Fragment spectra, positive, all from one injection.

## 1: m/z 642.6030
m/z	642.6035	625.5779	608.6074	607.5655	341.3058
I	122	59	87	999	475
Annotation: diacylglycerol; DG 18:0_18:0; C39H76O5; [M+NH4]+. Branching and the place of the chain on the backbone are not determined. It comes off at 534 s.
Annotated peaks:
m/z 341.3058 C21H41O3+
m/z 607.5655 C39H75O4+ (loss of H2O + NH3)
m/z 625.5779 C39H77O5+ (loss of NH3)
m/z 642.6035 C39H80NO5+ (precursor)

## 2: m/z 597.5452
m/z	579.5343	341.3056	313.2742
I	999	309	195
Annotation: C37H73O5+; most likely C37H72O5 as [M+H]+. No structure assigned. Confidence 1.00. It comes off at 500 s.
Annotated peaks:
m/z 313.2742 C19H37O3+
m/z 341.3056 C21H41O3+
m/z 579.5343 C37H71O4+ (loss of H2O)

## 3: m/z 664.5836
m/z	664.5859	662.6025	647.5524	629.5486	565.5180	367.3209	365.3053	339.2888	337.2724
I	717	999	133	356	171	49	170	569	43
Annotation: No confident match or formula. It comes off at 490 s.

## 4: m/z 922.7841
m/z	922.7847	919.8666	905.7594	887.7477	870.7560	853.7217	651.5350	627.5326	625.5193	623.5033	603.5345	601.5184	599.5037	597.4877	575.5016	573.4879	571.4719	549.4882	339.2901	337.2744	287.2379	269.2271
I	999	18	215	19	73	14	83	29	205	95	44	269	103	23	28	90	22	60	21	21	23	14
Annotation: Ion formula C59H104NO6+; adduct and structure open. Likely class: Glycerolipids. Confidence 1.00. It comes off at 605 s.
Annotated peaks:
m/z 269.2271 C20H29+
m/z 287.2379 C20H31O+
m/z 337.2744 C21H37O3+
m/z 339.2901 C21H39O3+
m/z 549.4882 C35H65O4+
m/z 571.4719 C37H63O4+
m/z 573.4879 C37H65O4+
m/z 575.5016 C37H67O4+
m/z 597.4877 C39H65O4+
m/z 599.5037 C39H67O4+
m/z 601.5184 C39H69O4+
m/z 603.5345 C39H71O4+
m/z 623.5033 C41H67O4+
m/z 625.5193 C41H69O4+
m/z 627.5326 C41H71O4+
m/z 651.5350 C43H71O4+
m/z 870.7560 C55H100NO6+ (loss of C4H4)
m/z 887.7477 C59H99O5+ (loss of H2O + NH3)
m/z 905.7594 C59H101O6+ (loss of NH3)
m/z 922.7847 C59H104NO6+ (precursor)

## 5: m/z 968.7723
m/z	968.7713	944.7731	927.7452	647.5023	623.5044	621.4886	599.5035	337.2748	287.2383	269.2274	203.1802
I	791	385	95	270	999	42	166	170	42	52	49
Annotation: Ion formula C63H102NO6+; adduct and structure open. Likely class: Glycerolipids. Confidence 0.99. It comes off at 593 s.
Annotated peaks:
m/z 203.1802 C15H23+
m/z 269.2274 C20H29+
m/z 287.2383 C20H31O+
m/z 337.2748 C21H37O3+
m/z 599.5035 C39H67O4+
m/z 621.4886 C41H65O4+
m/z 623.5044 C41H67O4+
m/z 647.5023 C43H67O4+
m/z 927.7452 C61H99O6+ (loss of C2H3N)
m/z 968.7713 C63H102NO6+ (precursor)

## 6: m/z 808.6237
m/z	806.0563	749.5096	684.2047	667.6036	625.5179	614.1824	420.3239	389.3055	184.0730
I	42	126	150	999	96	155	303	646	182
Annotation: Ion formula C47H87NO7P+; adduct and structure open. Likely class: Glycerophospholipids. Confidence 0.99. It comes off at 486 s.
Annotated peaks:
m/z 184.0730 C5H15NO4P+
m/z 389.3055 C25H41O3+
m/z 420.3239 C22H47NO4P+
m/z 667.6036 C45H79O3+

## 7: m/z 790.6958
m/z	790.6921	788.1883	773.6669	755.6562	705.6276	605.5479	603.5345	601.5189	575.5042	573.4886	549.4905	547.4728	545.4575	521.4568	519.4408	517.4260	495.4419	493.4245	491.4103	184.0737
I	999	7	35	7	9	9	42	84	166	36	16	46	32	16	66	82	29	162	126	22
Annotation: Level 3: TG 46:3 | C49H88O6 | [M+NH4]+. It comes off at 577 s.
Annotated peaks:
m/z 491.4103 C31H55O4+
m/z 493.4245 C31H57O4+
m/z 495.4419 C31H59O4+
m/z 517.4260 C33H57O4+
m/z 519.4408 C33H59O4+
m/z 521.4568 C33H61O4+
m/z 545.4575 C35H61O4+
m/z 547.4728 C35H63O4+
m/z 549.4905 C35H65O4+
m/z 573.4886 C37H65O4+
m/z 575.5042 C37H67O4+
m/z 601.5189 C39H69O4+
m/z 603.5345 C39H71O4+
m/z 755.6562 C49H87O5+ (loss of H2O + NH3)
m/z 773.6669 C49H89O6+ (loss of NH3)
m/z 790.6921 C49H92NO6+ (precursor)

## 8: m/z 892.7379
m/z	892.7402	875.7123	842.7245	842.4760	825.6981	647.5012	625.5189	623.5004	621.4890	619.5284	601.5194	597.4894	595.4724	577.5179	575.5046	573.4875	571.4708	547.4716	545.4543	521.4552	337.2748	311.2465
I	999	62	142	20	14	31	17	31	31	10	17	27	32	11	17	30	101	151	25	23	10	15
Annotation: Ion formula C57H98NO6+; adduct and structure open. Likely class: Glycerolipids. Confidence 0.96. It comes off at 586 s.
Annotated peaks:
m/z 337.2748 C21H37O3+
m/z 521.4552 C33H61O4+
m/z 545.4543 C35H61O4+
m/z 547.4716 C35H63O4+
m/z 571.4708 C37H63O4+
m/z 573.4875 C37H65O4+
m/z 575.5046 C37H67O4+
m/z 577.5179 C37H69O4+
m/z 595.4724 C39H63O4+
m/z 597.4894 C39H65O4+
m/z 601.5194 C39H69O4+
m/z 619.5284 C39H71O5+
m/z 621.4890 C41H65O4+
m/z 625.5189 C41H69O4+
m/z 647.5012 C43H67O4+
m/z 825.6981 C53H93O6+ (loss of C4H5N)
m/z 842.7245 C53H96NO6+ (loss of C4H2)
m/z 875.7123 C57H95O6+ (loss of NH3)
m/z 892.7402 C57H98NO6+ (precursor)

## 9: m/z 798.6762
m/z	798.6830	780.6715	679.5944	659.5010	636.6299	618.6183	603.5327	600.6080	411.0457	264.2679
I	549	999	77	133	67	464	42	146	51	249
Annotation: C47H92NO8+; most likely C47H91NO8 as [M+H]+. No structure assigned. Likely class: Sphingolipids. Confidence 0.99. It comes off at 482 s.
Annotated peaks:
m/z 264.2679 C18H34N+
m/z 600.6080 C41H78NO+
m/z 618.6183 C41H80NO2+
m/z 636.6299 C41H82NO3+
m/z 780.6715 C47H90NO7+ (loss of H2O)
m/z 798.6830 C47H92NO8+ (precursor)

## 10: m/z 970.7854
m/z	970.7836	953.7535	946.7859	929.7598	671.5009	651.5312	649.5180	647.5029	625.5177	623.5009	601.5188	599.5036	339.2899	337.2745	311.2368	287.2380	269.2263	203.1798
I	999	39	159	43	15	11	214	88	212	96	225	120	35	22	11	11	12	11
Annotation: Ion formula C63H104NO6+; adduct and structure open. Likely class: Glycerolipids. Confidence 0.97. It comes off at 603 s.
Annotated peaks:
m/z 203.1798 C15H23+
m/z 269.2263 C20H29+
m/z 287.2380 C20H31O+
m/z 311.2368 C22H31O+
m/z 337.2745 C21H37O3+
m/z 339.2899 C21H39O3+
m/z 599.5036 C39H67O4+
m/z 601.5188 C39H69O4+
m/z 625.5177 C41H69O4+
m/z 647.5029 C43H67O4+
m/z 649.5180 C43H69O4+
m/z 671.5009 C45H67O4+
m/z 929.7598 C61H101O6+ (loss of C2H3N)
m/z 970.7836 C63H104NO6+ (precursor)

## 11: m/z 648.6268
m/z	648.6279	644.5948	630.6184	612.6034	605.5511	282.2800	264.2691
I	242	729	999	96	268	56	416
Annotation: Lipid: Cer 18:1;O2/24:1 (C42H81NO3, [M+H]+). It comes off at 507 s.
Annotated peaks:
m/z 264.2691 C18H34N+
m/z 282.2800 C18H36NO+
m/z 630.6184 C42H80NO2+ (loss of H2O)
m/z 648.6279 C42H82NO3+ (precursor)

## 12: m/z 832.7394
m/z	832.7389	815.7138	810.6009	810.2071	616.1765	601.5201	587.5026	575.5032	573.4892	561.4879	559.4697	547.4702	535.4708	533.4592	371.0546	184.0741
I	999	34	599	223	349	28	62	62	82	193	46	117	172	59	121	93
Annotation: [M+NH4]+ of TG 49:3, C52H94O6 (rule-based lipid annotation). It comes off at 599 s.
Annotated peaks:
m/z 533.4592 C34H61O4+
m/z 535.4708 C34H63O4+
m/z 547.4702 C35H63O4+
m/z 561.4879 C36H65O4+
m/z 573.4892 C37H65O4+
m/z 575.5032 C37H67O4+
m/z 587.5026 C38H67O4+
m/z 601.5201 C39H69O4+
m/z 815.7138 C52H95O6+ (loss of NH3)
m/z 832.7389 C52H98NO6+ (precursor)

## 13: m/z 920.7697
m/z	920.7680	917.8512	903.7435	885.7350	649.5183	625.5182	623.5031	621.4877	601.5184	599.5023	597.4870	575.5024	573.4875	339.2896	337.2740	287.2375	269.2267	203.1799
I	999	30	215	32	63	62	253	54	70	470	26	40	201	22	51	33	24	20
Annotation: Level 3: TG 56:8 | C59H98O6 | [M+NH4]+. It comes off at 598 s.
Annotated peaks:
m/z 203.1799 C15H23+
m/z 269.2267 C20H29+
m/z 287.2375 C20H31O+
m/z 337.2740 C21H37O3+
m/z 339.2896 C21H39O3+
m/z 573.4875 C37H65O4+
m/z 575.5024 C37H67O4+
m/z 597.4870 C39H65O4+
m/z 599.5023 C39H67O4+
m/z 601.5184 C39H69O4+
m/z 621.4877 C41H65O4+
m/z 623.5031 C41H67O4+
m/z 625.5182 C41H69O4+
m/z 649.5183 C43H69O4+
m/z 885.7350 C59H97O5+ (loss of H2O + NH3)
m/z 903.7435 C59H99O6+ (loss of NH3)
m/z 920.7680 C59H102NO6+ (precursor)

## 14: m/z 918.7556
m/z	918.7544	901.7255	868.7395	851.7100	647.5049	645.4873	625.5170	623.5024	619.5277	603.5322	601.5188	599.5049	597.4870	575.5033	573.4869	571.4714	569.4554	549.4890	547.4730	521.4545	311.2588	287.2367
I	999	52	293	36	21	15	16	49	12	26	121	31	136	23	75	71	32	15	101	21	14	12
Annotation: Ion formula C59H100NO6+; adduct and structure open. Likely class: Glycerolipids. Confidence 0.98. It comes off at 592 s.
Annotated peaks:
m/z 287.2367 C20H31O+
m/z 311.2588 C19H35O3+
m/z 521.4545 C33H61O4+
m/z 547.4730 C35H63O4+
m/z 549.4890 C35H65O4+
m/z 569.4554 C37H61O4+
m/z 571.4714 C37H63O4+
m/z 573.4869 C37H65O4+
m/z 575.5033 C37H67O4+
m/z 597.4870 C39H65O4+
m/z 599.5049 C39H67O4+
m/z 601.5188 C39H69O4+
m/z 619.5277 C39H71O5+
m/z 623.5024 C41H67O4+
m/z 625.5170 C41H69O4+
m/z 645.4873 C43H65O4+
m/z 647.5049 C43H67O4+
m/z 851.7100 C55H95O6+ (loss of C4H5N)
m/z 868.7395 C55H98NO6+ (loss of C4H2)
m/z 901.7255 C59H97O6+ (loss of NH3)
m/z 918.7544 C59H100NO6+ (precursor)

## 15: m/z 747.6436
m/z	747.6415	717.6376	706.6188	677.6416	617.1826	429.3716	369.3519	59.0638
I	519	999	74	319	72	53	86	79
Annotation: Unassigned. It comes off at 585 s.

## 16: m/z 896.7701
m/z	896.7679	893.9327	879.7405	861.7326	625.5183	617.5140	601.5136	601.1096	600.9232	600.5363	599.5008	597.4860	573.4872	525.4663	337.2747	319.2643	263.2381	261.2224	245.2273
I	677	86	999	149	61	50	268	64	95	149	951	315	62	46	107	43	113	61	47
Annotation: Level 3: TG 54:6 | C57H98O6 | [M+NH4]+. Only the total of carbons and double bonds is known. It comes off at 600 s.
Annotated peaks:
m/z 245.2273 C18H29+
m/z 261.2224 C18H29O+
m/z 263.2381 C18H31O+
m/z 319.2643 C21H35O2+
m/z 337.2747 C21H37O3+
m/z 525.4663 C36H61O2+
m/z 573.4872 C37H65O4+
m/z 597.4860 C39H65O4+
m/z 600.5363 C39H70NO3+
m/z 617.5140 C39H69O5+
m/z 625.5183 C41H69O4+
m/z 861.7326 C57H97O5+ (loss of H2O + NH3)
m/z 879.7405 C57H99O6+ (loss of NH3)
m/z 896.7679 C57H102NO6+ (precursor)

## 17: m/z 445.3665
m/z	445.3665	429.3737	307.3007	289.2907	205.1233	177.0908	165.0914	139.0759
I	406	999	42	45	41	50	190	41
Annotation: The ion is best explained as C29H49O3+. It comes off at 609 s.
Annotated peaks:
m/z 139.0759 C8H11O2+
m/z 165.0914 C10H13O2+
m/z 177.0908 C11H13O2+
m/z 205.1233 C13H17O2+
m/z 289.2907 C21H37+
m/z 307.3007 C21H39O+
m/z 445.3665 C29H49O3+ (precursor)

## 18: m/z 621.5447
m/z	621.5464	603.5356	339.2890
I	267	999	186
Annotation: C39H73O5+; most likely C39H72O5 as [M+H]+. No structure assigned. Likely class: Glycerolipids. Confidence 0.99. It comes off at 482 s.
Annotated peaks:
m/z 339.2890 C21H39O3+
m/z 603.5356 C39H71O4+ (loss of H2O)
m/z 621.5464 C39H73O5+ (precursor)

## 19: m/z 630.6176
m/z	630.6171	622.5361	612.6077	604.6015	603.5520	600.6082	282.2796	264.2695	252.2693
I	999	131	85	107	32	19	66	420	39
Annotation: Ion formula C42H80NO2+; adduct and structure open. Likely class: Sphingolipids. Confidence 1.00. It comes off at 505 s.
Annotated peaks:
m/z 252.2693 C17H34N+
m/z 264.2695 C18H34N+
m/z 282.2796 C18H36NO+
m/z 600.6082 C41H78NO+ (loss of CH2O)
m/z 604.6015 C40H78NO2+ (loss of C2H2)
m/z 612.6077 C42H78NO+ (loss of H2O)
m/z 630.6171 C42H80NO2+ (precursor)

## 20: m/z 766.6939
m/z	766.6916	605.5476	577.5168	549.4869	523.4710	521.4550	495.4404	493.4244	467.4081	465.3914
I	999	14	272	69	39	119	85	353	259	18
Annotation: Level 3: TG 44:1 | C47H88O6 | [M+NH4]+. Only the total of carbons and double bonds is known. It comes off at 587 s.
Annotated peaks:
m/z 467.4081 C29H55O4+
m/z 493.4244 C31H57O4+
m/z 495.4404 C31H59O4+
m/z 521.4550 C33H61O4+
m/z 523.4710 C33H63O4+
m/z 549.4869 C35H65O4+
m/z 577.5168 C37H69O4+
m/z 766.6916 C47H92NO6+ (precursor)

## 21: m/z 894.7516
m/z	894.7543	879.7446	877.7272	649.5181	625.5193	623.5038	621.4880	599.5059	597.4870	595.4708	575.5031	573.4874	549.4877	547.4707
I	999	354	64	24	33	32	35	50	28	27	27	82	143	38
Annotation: triacylglycerol; TG 54:7; C57H96O6; [M+NH4]+. Sum composition; the individual chains are not resolved. It comes off at 599 s.
Annotated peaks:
m/z 547.4707 C35H63O4+
m/z 549.4877 C35H65O4+
m/z 573.4874 C37H65O4+
m/z 575.5031 C37H67O4+
m/z 595.4708 C39H63O4+
m/z 597.4870 C39H65O4+
m/z 599.5059 C39H67O4+
m/z 621.4880 C41H65O4+
m/z 623.5038 C41H67O4+
m/z 625.5193 C41H69O4+
m/z 649.5181 C43H69O4+
m/z 877.7272 C57H97O6+ (loss of NH3)
m/z 894.7543 C57H100NO6+ (precursor)

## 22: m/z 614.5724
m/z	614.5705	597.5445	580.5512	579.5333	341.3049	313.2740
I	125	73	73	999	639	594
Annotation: [M+NH4]+ of DG 16:0_18:0, C37H72O5 (rule-based lipid annotation). It comes off at 500 s.
Annotated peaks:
m/z 313.2740 C19H37O3+
m/z 341.3049 C21H41O3+
m/z 579.5333 C37H71O4+ (loss of H2O + NH3)
m/z 597.5445 C37H73O5+ (loss of NH3)
m/z 614.5705 C37H76NO5+ (precursor)

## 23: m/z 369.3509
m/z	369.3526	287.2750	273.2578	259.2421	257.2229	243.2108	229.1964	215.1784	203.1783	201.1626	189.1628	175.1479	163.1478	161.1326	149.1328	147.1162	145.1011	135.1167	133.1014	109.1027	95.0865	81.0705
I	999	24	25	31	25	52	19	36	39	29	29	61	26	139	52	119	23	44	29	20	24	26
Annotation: Ion formula C27H45+; adduct and structure open. Likely class: Steroids and steroid derivatives. Confidence 1.00. It comes off at 506 s.
Annotated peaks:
m/z 81.0705 C6H9+
m/z 95.0865 C7H11+
m/z 133.1014 C10H13+
m/z 135.1167 C10H15+
m/z 145.1011 C11H13+
m/z 147.1162 C11H15+
m/z 149.1328 C11H17+
m/z 161.1326 C12H17+
m/z 163.1478 C12H19+
m/z 175.1479 C13H19+
m/z 229.1964 C17H25+
m/z 243.2108 C18H27+
m/z 259.2421 C19H31+
m/z 273.2578 C20H33+ (loss of C7H12)
m/z 287.2750 C21H35+ (loss of C6H10)
m/z 369.3526 C27H45+ (precursor)

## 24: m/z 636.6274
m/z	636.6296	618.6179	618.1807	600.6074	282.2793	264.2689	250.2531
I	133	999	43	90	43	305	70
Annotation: [M+H]+ of Cer 18:1;O2/23:0, C41H81NO3 (rule-based lipid annotation). It comes off at 522 s.
Annotated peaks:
m/z 250.2531 C17H32N+
m/z 264.2689 C18H34N+
m/z 282.2793 C18H36NO+
m/z 600.6074 C41H78NO+ (loss of 2 H2O)
m/z 618.6179 C41H80NO2+ (loss of H2O)
m/z 636.6296 C41H82NO3+ (precursor)

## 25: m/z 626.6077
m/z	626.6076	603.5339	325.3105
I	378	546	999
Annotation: C39H80NO4+; most likely C39H76O4 as [M+NH4]+. No structure assigned. Confidence 0.98. It comes off at 580 s.
Possible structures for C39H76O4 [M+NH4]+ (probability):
2-octadecanoyloxypropyl octadecanoate, CCCCCCCCCCCCCCCCCC(=O)OCC(C)OC(=O)CCCCCCCCCCCCCCCCC, p=30%
3-octadecanoyloxypropyl octadecanoate, CCCCCCCCCCCCCCCCCC(=O)OCCCOC(=O)CCCCCCCCCCCCCCCCC, p=8%
2-(16-methylheptadecanoyloxy)propyl 16-methylheptadecanoate, CC(C)CCCCCCCCCCCCCCC(=O)OCC(C)OC(=O)CCCCCCCCCCCCCCC(C)C, p=5%
2-(2-methylheptadecanoyloxy)propyl 2-methylheptadecanoate, CCCCCCCCCCCCCCCC(C)C(=O)OCC(C)OC(=O)C(C)CCCCCCCCCCCCCCC, p=4%
1-(16-methylheptadecanoyloxy)propyl 16-methylheptadecanoate, CCC(OC(=O)CCCCCCCCCCCCCCC(C)C)OC(=O)CCCCCCCCCCCCCCC(C)C, p=3%
not listed, p=50%
Annotated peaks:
m/z 325.3105 C21H41O2+
m/z 626.6076 C39H80NO4+ (precursor)

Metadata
Source: Mus musculus
This injection: material: plasma; time: 10.3 months of age; treatment: western diet (maternal); method: QTOF positive mode
Project: Metabolomics Workbench ST000779 - GNPS - Lipidomics pilot project for mice exposure to bisphenol A and high fat diets
Accession: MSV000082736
